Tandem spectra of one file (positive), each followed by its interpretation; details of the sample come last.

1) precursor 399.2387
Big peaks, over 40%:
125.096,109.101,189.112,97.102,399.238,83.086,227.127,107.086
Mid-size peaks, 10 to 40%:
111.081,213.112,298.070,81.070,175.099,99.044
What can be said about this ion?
The ion is C21H35O7+. Confidence 0.94. Observed at 249 s.
Annotated peaks: 81.070 = C6H9+ | 83.086 = C6H11+ | 97.102 = C7H13+ | 99.044 = C5H7O2+ | 107.086 = C8H11+ | 109.101 = C8H13+ | 111.081 = C7H11O+ | 189.112 = C9H17O4+ | 213.112 = C11H17O4+ (C10H18O3 lost) | 227.127 = C12H19O4+ (C9H16O3 lost) | 399.238 = C21H35O7+ precursor

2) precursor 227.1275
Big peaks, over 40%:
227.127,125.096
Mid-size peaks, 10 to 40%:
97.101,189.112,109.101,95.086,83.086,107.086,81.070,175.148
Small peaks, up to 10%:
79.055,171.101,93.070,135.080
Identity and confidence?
The ion is C12H19O4+. May be an in-source fragment. Confidence 0.99. Observed at 242 s.
Annotated peaks: 79.055 = C6H7+ (C6H12O4 lost) | 81.070 = C6H9+ (C6H10O4 lost) | 83.086 = C6H11+ (C6H8O4 lost) | 93.070 = C7H9+ (C5H10O4 lost) | 95.086 = C7H11+ (C5H8O4 lost) | 97.101 = C7H13+ (C5H6O4 lost) | 107.086 = C8H11+ (C4H8O4 lost) | 109.101 = C8H13+ (C4H6O4 lost) | 135.080 = C9H11O+ (C3H8O3 lost) | 171.101 = C9H15O3+ (C3H4O lost) | 189.112 = C9H17O4+ (C3H2 lost) | 227.127 = C12H19O4+ precursor

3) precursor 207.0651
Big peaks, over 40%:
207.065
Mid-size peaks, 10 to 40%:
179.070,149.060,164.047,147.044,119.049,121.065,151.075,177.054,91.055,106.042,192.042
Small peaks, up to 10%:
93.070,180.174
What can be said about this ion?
The ion is C11H11O4+. Confidence 1.00. Observed at 225 s.
Annotated peaks: 91.055 = C7H7+ (C4H4O4 lost) | 93.070 = C7H9+ (C4H2O4 lost) | 106.042 = C7H6O+• | 119.049 = C8H7O+ (C3H4O3 lost) | 121.065 = C8H9O+ (C3H2O3 lost) | 147.044 = C9H7O2+ (C2H4O2 lost) | 149.060 = C9H9O2+ (C2H2O2 lost) | 151.075 = C9H11O2+ (C2O2 lost) | 164.047 = C9H8O3+• | 177.054 = C10H9O3+ (CH2O lost) | 179.070 = C10H11O3+ (CO lost) | 192.042 = C10H8O4+• | 207.065 = C11H11O4+ precursor

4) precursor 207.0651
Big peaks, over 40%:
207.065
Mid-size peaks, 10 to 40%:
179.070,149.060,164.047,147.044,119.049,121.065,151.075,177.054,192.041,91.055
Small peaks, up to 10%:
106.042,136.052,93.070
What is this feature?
The ion is C11H11O4+. Confidence 1.00. Observed at 231 s.
Annotated peaks: 91.055 = C7H7+ (C4H4O4 lost) | 93.070 = C7H9+ (C4H2O4 lost) | 106.042 = C7H6O+• | 119.049 = C8H7O+ (C3H4O3 lost) | 121.065 = C8H9O+ (C3H2O3 lost) | 136.052 = C8H8O2+• | 147.044 = C9H7O2+ (C2H4O2 lost) | 149.060 = C9H9O2+ (C2H2O2 lost) | 151.075 = C9H11O2+ (C2O2 lost) | 164.047 = C9H8O3+• | 177.054 = C10H9O3+ (CH2O lost) | 179.070 = C10H11O3+ (CO lost) | 192.041 = C10H8O4+• | 207.065 = C11H11O4+ precursor

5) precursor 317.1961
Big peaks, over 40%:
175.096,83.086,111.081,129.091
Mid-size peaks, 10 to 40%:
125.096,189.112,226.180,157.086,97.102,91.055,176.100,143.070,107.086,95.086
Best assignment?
Ion C16H29O6+, likely [M+H]+ of C16H28O6; structure open. Confidence 0.95. Observed at 251 s.
Annotated peaks: 83.086 = C6H11+ | 91.055 = C7H7+ | 95.086 = C7H11+ | 97.102 = C7H13+ | 107.086 = C8H11+ | 111.081 = C7H11O+ | 129.091 = C7H13O2+ (C9H16O4 lost) | 143.070 = C7H11O3+ (C9H18O3 lost) | 157.086 = C8H13O3+ (C8H16O3 lost) | 175.096 = C8H15O4+ (C8H14O2 lost) | 189.112 = C9H17O4+ (C7H12O2 lost)

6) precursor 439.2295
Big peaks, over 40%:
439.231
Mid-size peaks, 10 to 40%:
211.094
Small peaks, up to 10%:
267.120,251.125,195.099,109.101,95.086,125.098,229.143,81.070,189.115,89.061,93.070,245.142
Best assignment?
Ion C21H36NaO8+, likely [M+Na]+ of C21H36O8; structure open. Confidence 0.98. Observed at 257 s.
Annotated peaks: 81.070 = C6H9+ | 93.070 = C7H9+ | 95.086 = C7H11+ | 109.101 = C8H13+ | 195.099 = C9H16NaO3+ | 211.094 = C9H16NaO4+ | 229.143 = C12H21O4+ | 251.125 = C12H20NaO4+ (C9H16O4 lost) | 267.120 = C12H20NaO5+ (C9H16O3 lost) | 439.231 = C21H36NaO8+ precursor

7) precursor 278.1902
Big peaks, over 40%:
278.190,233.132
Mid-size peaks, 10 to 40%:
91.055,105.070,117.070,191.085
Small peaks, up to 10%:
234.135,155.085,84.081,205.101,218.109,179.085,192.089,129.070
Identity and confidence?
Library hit: Amitriptyline; C20H23N; [M+H]+; CN(C)CCC=C1c2ccccc2CCc2ccccc21. Observed at 229 s.
Annotated peaks: 84.081 = C5H10N+ (C15H14 lost) | 91.055 = C7H7+ benzyl/tropylium | 105.070 = C8H9+ (C12H15N lost) | 117.070 = C9H9+ (C11H15N lost) | 129.070 = C10H9+ (C10H15N lost) | 155.085 = C12H11+ (C8H13N lost) | 179.085 = C14H11+ (C6H13N lost) | 191.085 = C15H11+ (C5H13N lost) | 205.101 = C16H13+ (C4H11N lost) | 218.109 = C17H14+• | 233.132 = C18H17+ (C2H7N lost) | 278.190 = C20H24N+ precursor

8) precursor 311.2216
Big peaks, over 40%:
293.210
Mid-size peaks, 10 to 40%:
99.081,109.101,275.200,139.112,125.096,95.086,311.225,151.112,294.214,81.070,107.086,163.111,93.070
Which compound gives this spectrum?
The ion is C18H31O4+. May be an in-source fragment. Confidence 1.00. Observed at 245 s.
Annotated peaks: 81.070 = C6H9+ | 93.070 = C7H9+ | 95.086 = C7H11+ | 99.081 = C6H11O+ | 107.086 = C8H11+ | 109.101 = C8H13+ | 139.112 = C9H15O+ (C9H16O3 lost) | 151.112 = C10H15O+ (C8H16O3 lost) | 163.111 = C11H15O+ (C7H16O3 lost) | 275.200 = C18H27O2+ (2 H2O lost) | 293.210 = C18H29O3+ (H2O lost) | 311.225 = C18H31O4+ precursor

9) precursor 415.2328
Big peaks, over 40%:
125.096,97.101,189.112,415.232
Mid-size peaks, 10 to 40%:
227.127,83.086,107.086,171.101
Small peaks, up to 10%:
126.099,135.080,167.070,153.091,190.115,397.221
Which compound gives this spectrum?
The ion is C21H35O8+. Confidence 0.94. Observed at 237 s.
Annotated peaks: 83.086 = C6H11+ | 97.101 = C7H13+ | 107.086 = C8H11+ | 135.080 = C9H11O+ | 153.091 = C9H13O2+ | 167.070 = C9H11O3+ | 171.101 = C9H15O3+ | 189.112 = C9H17O4+ | 227.127 = C12H19O4+ (C9H16O4 lost) | 397.221 = C21H33O7+ (H2O lost) | 415.232 = C21H35O8+ precursor

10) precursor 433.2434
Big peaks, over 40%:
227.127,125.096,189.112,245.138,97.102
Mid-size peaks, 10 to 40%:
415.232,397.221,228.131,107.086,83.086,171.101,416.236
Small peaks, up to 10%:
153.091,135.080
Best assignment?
Best ion formula, uncertain: C21H37O9+. Observed at 245 s.
Annotated peaks: 83.086 = C6H11+ | 97.102 = C7H13+ | 107.086 = C8H11+ | 135.080 = C9H11O+ | 153.091 = C9H13O2+ | 171.101 = C9H15O3+ | 189.112 = C9H17O4+ | 227.127 = C12H19O4+ | 245.138 = C12H21O5+ (C9H16O4 lost) | 397.221 = C21H33O7+ (2 H2O lost) | 415.232 = C21H35O8+ (H2O lost)

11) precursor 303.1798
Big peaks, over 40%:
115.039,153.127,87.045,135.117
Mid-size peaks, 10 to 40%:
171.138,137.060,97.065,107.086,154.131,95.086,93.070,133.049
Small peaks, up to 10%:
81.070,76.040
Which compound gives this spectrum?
Ion C15H27O6+, likely [M+H]+ of C15H26O6; structure open. Confidence 0.80. Observed at 246 s.
Annotated peaks: 81.070 = C6H9+ | 87.045 = C4H7O2+ | 93.070 = C7H9+ | 95.086 = C7H11+ | 97.065 = C6H9O+ | 107.086 = C8H11+ (C7H16O6 lost) | 115.039 = C5H7O3+ (C10H20O3 lost) | 133.049 = C5H9O4+ (C10H18O2 lost) | 135.117 = C10H15+ (C5H12O6 lost) | 137.060 = C8H9O2+ (C7H18O4 lost) | 153.127 = C10H17O+ (C5H10O5 lost) | 171.138 = C10H19O2+ (C5H8O4 lost)

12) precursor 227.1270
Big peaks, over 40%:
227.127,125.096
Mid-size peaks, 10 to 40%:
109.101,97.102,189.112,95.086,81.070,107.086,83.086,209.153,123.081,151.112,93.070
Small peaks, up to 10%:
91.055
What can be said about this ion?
The ion is C12H19O4+. May be an in-source fragment. Confidence 0.99. Observed at 268 s.
Annotated peaks: 81.070 = C6H9+ (C6H10O4 lost) | 83.086 = C6H11+ (C6H8O4 lost) | 91.055 = C7H7+ (C5H12O4 lost) | 93.070 = C7H9+ (C5H10O4 lost) | 95.086 = C7H11+ (C5H8O4 lost) | 97.102 = C7H13+ (C5H6O4 lost) | 107.086 = C8H11+ (C4H8O4 lost) | 109.101 = C8H13+ (C4H6O4 lost) | 123.081 = C8H11O+ (C4H8O3 lost) | 151.112 = C10H15O+ (C2H4O3 lost) | 189.112 = C9H17O4+ (C3H2 lost) | 227.127 = C12H19O4+ precursor

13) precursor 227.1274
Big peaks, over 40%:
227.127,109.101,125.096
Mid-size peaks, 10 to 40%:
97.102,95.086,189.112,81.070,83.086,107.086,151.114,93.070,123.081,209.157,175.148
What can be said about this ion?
The ion is C12H19O4+. Confidence 0.99. Observed at 255 s.
Annotated peaks: 81.070 = C6H9+ (C6H10O4 lost) | 83.086 = C6H11+ (C6H8O4 lost) | 93.070 = C7H9+ (C5H10O4 lost) | 95.086 = C7H11+ (C5H8O4 lost) | 97.102 = C7H13+ (C5H6O4 lost) | 107.086 = C8H11+ (C4H8O4 lost) | 109.101 = C8H13+ (C4H6O4 lost) | 123.081 = C8H11O+ (C4H8O3 lost) | 189.112 = C9H17O4+ (C3H2 lost) | 227.127 = C12H19O4+ precursor

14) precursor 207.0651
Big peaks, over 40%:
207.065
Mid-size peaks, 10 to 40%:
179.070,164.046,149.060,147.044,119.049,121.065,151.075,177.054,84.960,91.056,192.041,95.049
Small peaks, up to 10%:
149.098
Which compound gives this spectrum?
The ion is C11H11O4+. Confidence 1.00. Observed at 254 s.
Annotated peaks: 95.049 = C6H7O+ (C5H4O3 lost) | 119.049 = C8H7O+ (C3H4O3 lost) | 121.065 = C8H9O+ (C3H2O3 lost) | 147.044 = C9H7O2+ (C2H4O2 lost) | 149.060 = C9H9O2+ (C2H2O2 lost) | 151.075 = C9H11O2+ (C2O2 lost) | 164.046 = C9H8O3+• | 177.054 = C10H9O3+ (CH2O lost) | 179.070 = C10H11O3+ (CO lost) | 192.041 = C10H8O4+• | 207.065 = C11H11O4+ precursor

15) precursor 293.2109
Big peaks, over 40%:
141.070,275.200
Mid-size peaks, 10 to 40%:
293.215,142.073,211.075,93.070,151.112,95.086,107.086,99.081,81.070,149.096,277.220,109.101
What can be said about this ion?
The ion is C18H29O3+. Confidence 1.00. Observed at 255 s.
Annotated peaks: 81.070 = C6H9+ | 93.070 = C7H9+ | 95.086 = C7H11+ (C11H18O3 lost) | 99.081 = C6H11O+ (C12H18O2 lost) | 107.086 = C8H11+ (C10H18O3 lost) | 109.101 = C8H13+ (C10H16O3 lost) | 141.070 = C11H9+ (C7H20O3 lost) | 149.096 = C10H13O+ (C8H16O2 lost) | 151.112 = C10H15O+ (C8H14O2 lost) | 275.200 = C18H27O2+ (H2O lost) | 293.215 = C18H29O3+ precursor

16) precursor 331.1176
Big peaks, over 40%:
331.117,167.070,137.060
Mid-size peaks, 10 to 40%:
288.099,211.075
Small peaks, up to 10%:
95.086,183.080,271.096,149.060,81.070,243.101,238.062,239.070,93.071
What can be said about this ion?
Ion C18H19O6+, likely [M+H]+ of C18H18O6; structure open. Confidence 0.81. Observed at 228 s.
Annotated peaks: 81.070 = C6H9+ | 95.086 = C7H11+ | 137.060 = C8H9O2+ (C10H10O4 lost) | 149.060 = C9H9O2+ (C9H10O4 lost) | 167.070 = C9H11O3+ (C9H8O3 lost) | 183.080 = C13H11O+ (C5H8O5 lost) | 211.075 = C14H11O2+ (C4H8O4 lost) | 238.062 = C15H10O3+• | 239.070 = C15H11O3+ (C3H8O3 lost) | 243.101 = C15H15O3+ (C3H4O3 lost) | 271.096 = C16H15O4+ (C2H4O2 lost) | 288.099 = C16H16O5+• | 331.117 = C18H19O6+ precursor

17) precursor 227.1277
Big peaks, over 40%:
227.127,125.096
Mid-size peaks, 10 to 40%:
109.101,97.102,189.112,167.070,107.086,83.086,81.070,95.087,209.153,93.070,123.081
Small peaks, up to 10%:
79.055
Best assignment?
The ion is C12H19O4+. May be an in-source fragment. Confidence 0.99. Observed at 230 s.
Annotated peaks: 79.055 = C6H7+ (C6H12O4 lost) | 81.070 = C6H9+ (C6H10O4 lost) | 83.086 = C6H11+ (C6H8O4 lost) | 93.070 = C7H9+ (C5H10O4 lost) | 97.102 = C7H13+ (C5H6O4 lost) | 107.086 = C8H11+ (C4H8O4 lost) | 109.101 = C8H13+ (C4H6O4 lost) | 123.081 = C8H11O+ (C4H8O3 lost) | 167.070 = C9H11O3+ (C3H8O lost) | 189.112 = C9H17O4+ (C3H2 lost) | 227.127 = C12H19O4+ precursor

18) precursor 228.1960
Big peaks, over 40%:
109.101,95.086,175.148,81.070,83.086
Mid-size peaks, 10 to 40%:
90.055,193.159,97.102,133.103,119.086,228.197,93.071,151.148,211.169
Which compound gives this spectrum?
The ion is C13H26NO2+. Class: Fatty Acyls. Confidence 1.00. Observed at 253 s.
Annotated peaks: 81.070 = C6H9+ (C7H17NO2 lost) | 83.086 = C6H11+ (C7H15NO2 lost) | 90.055 = C3H8NO2+ (C10H18 lost) | 95.086 = C7H11+ (C6H15NO2 lost) | 97.102 = C7H13+ (C6H13NO2 lost) | 109.101 = C8H13+ (C5H13NO2 lost) | 119.086 = C9H11+ (C4H15NO2 lost) | 151.148 = C11H19+ (C2H7NO2 lost) | 175.148 = C13H19+ (2 H2O + NH3 lost) | 193.159 = C13H21O+ (H2O + NH3 lost) | 211.169 = C13H23O2+ (NH3 lost) | 228.197 = C13H26NO2+ precursor

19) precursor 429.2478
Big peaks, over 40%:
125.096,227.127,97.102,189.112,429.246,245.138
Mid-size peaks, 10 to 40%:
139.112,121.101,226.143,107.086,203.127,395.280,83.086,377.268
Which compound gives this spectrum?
The ion is C22H37O8+. Confidence 0.98. Observed at 258 s.
Annotated peaks: 83.086 = C6H11+ | 97.102 = C7H13+ | 107.086 = C8H11+ | 121.101 = C9H13+ | 139.112 = C9H15O+ | 189.112 = C9H17O4+ | 203.127 = C10H19O4+ | 227.127 = C12H19O4+ | 245.138 = C12H21O5+ (C10H16O3 lost) | 429.246 = C22H37O8+ precursor

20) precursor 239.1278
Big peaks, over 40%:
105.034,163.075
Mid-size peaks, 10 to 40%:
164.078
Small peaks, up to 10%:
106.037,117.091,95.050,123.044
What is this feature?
Ion C13H19O4+, likely [M+H]+ of C13H18O4; structure open. Class: Benzene and substituted derivatives. Confidence 0.97. Observed at 228 s.
Annotated peaks: 105.034 = C7H5O+ (C6H14O3 lost) | 117.091 = C6H13O2+ (C7H6O2 lost) | 163.075 = C10H11O2+ (C3H8O2 lost)

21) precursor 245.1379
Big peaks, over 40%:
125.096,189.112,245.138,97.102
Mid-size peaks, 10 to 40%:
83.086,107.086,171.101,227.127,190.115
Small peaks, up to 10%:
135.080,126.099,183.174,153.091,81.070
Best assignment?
Level 3: related to the [M+H]+ ion of Diethyl 2-methyl-3-oxosuccinate, CCOC(=O)C(=O)C(C)C(=O)OCC, with +C3H6 (+42.0470 Da). Likely C12H20O5, observed as [M+H]+. The scaffold is a hypothesis. Observed at 241 s.
Annotated peaks: 81.070 = C6H9+ (C6H12O5 lost) | 83.086 = C6H11+ (C6H10O5 lost) | 97.102 = C7H13+ (C5H8O5 lost) | 107.086 = C8H11+ (C4H10O5 lost) | 135.080 = C9H11O+ (C3H10O4 lost) | 153.091 = C9H13O2+ (C3H8O3 lost) | 171.101 = C9H15O3+ (C3H6O2 lost) | 189.112 = C9H17O4+ (C3H4O lost) | 245.138 = C12H21O5+ precursor

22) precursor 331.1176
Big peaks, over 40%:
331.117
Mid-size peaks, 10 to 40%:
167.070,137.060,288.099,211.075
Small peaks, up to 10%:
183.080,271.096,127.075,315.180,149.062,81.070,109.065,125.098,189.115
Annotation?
Ion C18H19O6+, likely [M+H]+ of C18H18O6; structure open. Confidence 0.80. Observed at 234 s.
Annotated peaks: 81.070 = C6H9+ | 109.065 = C7H9O+ | 127.075 = C7H11O2+ | 137.060 = C8H9O2+ (C10H10O4 lost) | 167.070 = C9H11O3+ (C9H8O3 lost) | 183.080 = C13H11O+ (C5H8O5 lost) | 211.075 = C14H11O2+ (C4H8O4 lost) | 271.096 = C16H15O4+ (C2H4O2 lost) | 288.099 = C16H16O5+• | 331.117 = C18H19O6+ precursor

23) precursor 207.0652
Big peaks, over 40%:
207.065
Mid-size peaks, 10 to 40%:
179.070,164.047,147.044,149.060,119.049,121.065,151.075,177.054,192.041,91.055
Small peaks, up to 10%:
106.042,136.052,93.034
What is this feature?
The ion is C11H11O4+. Confidence 1.00. Observed at 237 s.
Annotated peaks: 91.055 = C7H7+ (C4H4O4 lost) | 93.034 = C6H5O+ (C5H6O3 lost) | 106.042 = C7H6O+• | 119.049 = C8H7O+ (C3H4O3 lost) | 121.065 = C8H9O+ (C3H2O3 lost) | 136.052 = C8H8O2+• | 147.044 = C9H7O2+ (C2H4O2 lost) | 149.060 = C9H9O2+ (C2H2O2 lost) | 151.075 = C9H11O2+ (C2O2 lost) | 164.047 = C9H8O3+• | 177.054 = C10H9O3+ (CH2O lost) | 179.070 = C10H11O3+ (CO lost) | 192.041 = C10H8O4+• | 207.065 = C11H11O4+ precursor
Possible structures (probability): 0.07 4-(hydroxymethyl)-5,7-dimethoxy-3H-2-benzofuran-1-one, COc1cc(OC)c2c(c1CO)COC2=O as [M+H-H2O]+ | 0.04 5,7-dimethoxy-1-benzofuran-2-carbaldehyde, COc1cc(OC)c2oc(C=O)cc2c1 as [M+H]+ | 0.89 not listed

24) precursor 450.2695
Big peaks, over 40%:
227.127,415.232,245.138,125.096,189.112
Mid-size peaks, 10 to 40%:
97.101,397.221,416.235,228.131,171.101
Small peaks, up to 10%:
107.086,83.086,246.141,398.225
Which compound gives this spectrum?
Best ion formula, uncertain: C21H40NO9+. Observed at 244 s.
Annotated peaks: 83.086 = C6H11+ | 97.101 = C7H13+ | 107.086 = C8H11+ | 171.101 = C9H15O3+ | 189.112 = C9H17O4+ | 227.127 = C12H19O4+ | 245.138 = C12H21O5+ | 397.221 = C21H33O7+ (2 H2O + NH3 lost) | 415.232 = C21H35O8+ (H2O + NH3 lost)

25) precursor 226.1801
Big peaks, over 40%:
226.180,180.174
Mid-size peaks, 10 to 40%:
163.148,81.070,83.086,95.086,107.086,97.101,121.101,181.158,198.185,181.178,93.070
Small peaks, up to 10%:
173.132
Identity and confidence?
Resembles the [M+H-H2O]+ spectrum of Brassylic acid (O=C(O)CCCCCCCCCCCC(=O)O, m/z 227.1642); the precursor differs by +HN -O. That gives C13H24NO2+. Reads as O replaced by NH (such as acid to amide). Treat the relationship as a lead only. Observed at 224 s.
Annotated peaks: 81.070 = C6H9+ (C7H15NO2 lost) | 83.086 = C6H11+ (C7H13NO2 lost) | 93.070 = C7H9+ (C6H15NO2 lost) | 95.086 = C7H11+ (C6H13NO2 lost) | 97.101 = C7H13+ (C6H11NO2 lost) | 107.086 = C8H11+ (C5H13NO2 lost) | 121.101 = C9H13+ (C4H11NO2 lost) | 163.148 = C12H19+ (CH5NO2 lost) | 173.132 = C13H17+ (2 H2O + NH3 lost) | 180.174 = C12H22N+ (CH2O2 lost) | 181.158 = C12H21O+ (CH3NO lost) | 226.180 = C13H24NO2+ precursor

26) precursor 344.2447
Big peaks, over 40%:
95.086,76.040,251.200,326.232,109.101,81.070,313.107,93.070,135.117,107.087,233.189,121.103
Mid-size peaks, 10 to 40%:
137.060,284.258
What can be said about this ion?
Ion C18H34NO5+, likely [M+H]+ of C18H33NO5; structure open. Confidence 0.96. Observed at 233 s.
Annotated peaks: 76.040 = C2H6NO2+ | 81.070 = C6H9+ | 93.070 = C7H9+ | 95.086 = C7H11+ | 109.101 = C8H13+ | 135.117 = C10H15+ | 137.060 = C8H9O2+ | 233.189 = C16H25O+ (C2H9NO4 lost) | 251.200 = C16H27O2+ (C2H7NO3 lost) | 326.232 = C18H32NO4+ (H2O lost)
Possible structures for C18H33NO5 [M+H]+ (probability): 0.09 O=C(O)CNC(=O)CCCCCCCCC(=O)CCCCCCO (in silico) | 0.03 16-(carboxymethylamino)-16-oxohexadecanoic acid, O=C(O)CCCCCCCCCCCCCCC(=O)NCC(=O)O (in silico) | 0.88 not listed

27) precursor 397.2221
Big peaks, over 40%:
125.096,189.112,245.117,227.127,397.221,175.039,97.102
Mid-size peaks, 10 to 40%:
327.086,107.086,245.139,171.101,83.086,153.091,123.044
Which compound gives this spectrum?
The ion is C21H33O7+. This ion alone may not settle the call. Confidence 0.91. Observed at 238 s.
Annotated peaks: 83.086 = C6H11+ | 97.102 = C7H13+ | 107.086 = C8H11+ | 123.044 = C7H7O2+ | 153.091 = C9H13O2+ | 171.101 = C9H15O3+ | 175.039 = C10H7O3+ | 189.112 = C9H17O4+ | 227.127 = C12H19O4+ (C9H14O3 lost) | 245.139 = C12H21O5+ (C9H12O2 lost) | 397.221 = C21H33O7+ precursor

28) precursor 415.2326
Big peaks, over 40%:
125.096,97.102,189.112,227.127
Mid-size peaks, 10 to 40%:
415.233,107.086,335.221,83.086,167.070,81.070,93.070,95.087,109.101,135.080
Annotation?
The ion is C21H35O8+. Confidence 0.94. Observed at 269 s.
Annotated peaks: 81.070 = C6H9+ | 83.086 = C6H11+ | 93.070 = C7H9+ | 97.102 = C7H13+ | 107.086 = C8H11+ | 109.101 = C8H13+ | 135.080 = C9H11O+ | 167.070 = C9H11O3+ | 189.112 = C9H17O4+ | 227.127 = C12H19O4+ (C9H16O4 lost) | 335.221 = C20H31O4+ (CH4O4 lost) | 415.233 = C21H35O8+ precursor

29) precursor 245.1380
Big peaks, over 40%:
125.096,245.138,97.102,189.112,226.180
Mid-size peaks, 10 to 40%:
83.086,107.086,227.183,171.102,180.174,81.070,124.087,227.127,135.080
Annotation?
Best ion formula, uncertain: C12H21O5+. Confidence 0.67. Observed at 230 s.
Annotated peaks: 81.070 = C6H9+ (C6H12O5 lost) | 83.086 = C6H11+ (C6H10O5 lost) | 97.102 = C7H13+ (C5H8O5 lost) | 107.086 = C8H11+ (C4H10O5 lost) | 135.080 = C9H11O+ (C3H10O4 lost) | 171.102 = C9H15O3+ (C3H6O2 lost) | 189.112 = C9H17O4+ (C3H4O lost) | 245.138 = C12H21O5+ precursor

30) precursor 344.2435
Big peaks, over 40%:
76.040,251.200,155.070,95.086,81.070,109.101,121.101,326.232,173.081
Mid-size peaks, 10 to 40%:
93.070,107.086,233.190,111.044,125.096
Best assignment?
Ion C18H34NO5+, likely [M+H]+ of C18H33NO5; structure open. Class: Carboxylic acids and derivatives. Confidence 0.94. Observed at 226 s.
Annotated peaks: 76.040 = C2H6NO2+ | 81.070 = C6H9+ | 93.070 = C7H9+ | 95.086 = C7H11+ | 107.086 = C8H11+ | 109.101 = C8H13+ | 111.044 = C6H7O2+ | 121.101 = C9H13+ | 155.070 = C8H11O3+ (C10H23NO2 lost) | 173.081 = C8H13O4+ (C10H21NO lost) | 233.190 = C16H25O+ (C2H9NO4 lost) | 251.200 = C16H27O2+ (C2H7NO3 lost) | 326.232 = C18H32NO4+ (H2O lost)

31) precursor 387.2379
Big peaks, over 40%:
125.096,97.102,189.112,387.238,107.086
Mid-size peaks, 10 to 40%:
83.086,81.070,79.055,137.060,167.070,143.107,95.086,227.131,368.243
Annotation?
The ion is C20H35O7+. Confidence 0.97. Observed at 234 s.
Annotated peaks: 79.055 = C6H7+ | 81.070 = C6H9+ | 83.086 = C6H11+ | 95.086 = C7H11+ | 97.102 = C7H13+ | 107.086 = C8H11+ | 137.060 = C8H9O2+ | 143.107 = C8H15O2+ | 167.070 = C9H11O3+ | 189.112 = C9H17O4+ (C11H18O3 lost) | 387.238 = C20H35O7+ precursor

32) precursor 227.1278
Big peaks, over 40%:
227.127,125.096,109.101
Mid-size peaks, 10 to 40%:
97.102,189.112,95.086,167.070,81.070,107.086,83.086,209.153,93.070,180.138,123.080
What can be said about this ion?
The ion is C12H19O4+. May be an in-source fragment. Confidence 0.99. Observed at 236 s.
Annotated peaks: 81.070 = C6H9+ (C6H10O4 lost) | 83.086 = C6H11+ (C6H8O4 lost) | 93.070 = C7H9+ (C5H10O4 lost) | 95.086 = C7H11+ (C5H8O4 lost) | 97.102 = C7H13+ (C5H6O4 lost) | 107.086 = C8H11+ (C4H8O4 lost) | 109.101 = C8H13+ (C4H6O4 lost) | 123.080 = C8H11O+ (C4H8O3 lost) | 167.070 = C9H11O3+ (C3H8O lost) | 189.112 = C9H17O4+ (C3H2 lost) | 227.127 = C12H19O4+ precursor

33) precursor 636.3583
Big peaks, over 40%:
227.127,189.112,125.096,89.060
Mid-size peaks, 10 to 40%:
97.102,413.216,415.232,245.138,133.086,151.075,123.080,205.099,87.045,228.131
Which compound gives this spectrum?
Ion C30H54NO13+, likely [M+NH4]+ of C30H50O13; structure open. Confidence 0.95. Observed at 267 s.
Annotated peaks: 87.045 = C4H7O2+ | 89.060 = C4H9O2+ | 97.102 = C7H13+ | 123.080 = C8H11O+ | 151.075 = C9H11O2+ | 189.112 = C9H17O4+ | 227.127 = C12H19O4+ | 245.138 = C12H21O5+ | 413.216 = C21H33O8+ | 415.232 = C21H35O8+

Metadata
Source given for the study: environmental samples
Mass spectrometer: Q Exactive
Study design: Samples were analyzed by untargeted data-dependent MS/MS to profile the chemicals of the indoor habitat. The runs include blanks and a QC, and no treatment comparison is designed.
Setting: roommates apartment
Material: surface swab
Extract: 50% ethanol swab
Study: MS Human Habitat Group 4
